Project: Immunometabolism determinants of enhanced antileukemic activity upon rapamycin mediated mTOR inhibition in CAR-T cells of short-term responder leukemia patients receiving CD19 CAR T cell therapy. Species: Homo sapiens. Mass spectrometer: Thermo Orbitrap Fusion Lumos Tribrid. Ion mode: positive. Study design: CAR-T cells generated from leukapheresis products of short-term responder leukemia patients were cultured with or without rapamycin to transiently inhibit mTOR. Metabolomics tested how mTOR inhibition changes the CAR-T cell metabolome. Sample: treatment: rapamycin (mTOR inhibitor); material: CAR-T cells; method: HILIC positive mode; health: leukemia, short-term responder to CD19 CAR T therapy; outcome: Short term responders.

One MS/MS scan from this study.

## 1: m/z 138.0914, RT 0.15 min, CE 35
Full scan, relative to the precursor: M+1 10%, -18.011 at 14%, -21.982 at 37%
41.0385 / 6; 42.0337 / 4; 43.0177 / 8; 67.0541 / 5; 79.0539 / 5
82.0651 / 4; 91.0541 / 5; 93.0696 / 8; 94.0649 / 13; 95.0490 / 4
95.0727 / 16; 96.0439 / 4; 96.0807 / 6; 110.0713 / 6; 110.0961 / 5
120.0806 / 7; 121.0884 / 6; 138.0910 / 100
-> Ion formula C8H12NO+; adduct and structure open.
Fragment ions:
  138.0910: C8H12NO+ (precursor)
  121.0884: C8H11N+•
  120.0806: C8H10N+ (H2O lost)
  110.0961: C7H12N+ (CO lost)
  96.0807: C6H10N+ (C2H2O lost)
  96.0439: C5H6NO+ (C3H6 lost)
  95.0490: C6H7O+ (C2H5N lost)
  94.0649: C6H8N+ (C2H4O lost)
  93.0696: C7H9+ (CH3NO lost)
  91.0541: C7H7+ (CH5NO lost)
  82.0651: C5H8N+ (C3H4O lost)
  79.0539: C6H7+ (C2H5NO lost)
  67.0541: C5H7+ (C3H5NO lost)
  43.0177: C2H3O+ (C6H9N lost)
  42.0337: C2H4N+ (C6H8O lost)
  41.0385: C3H5+ (C5H7NO lost)
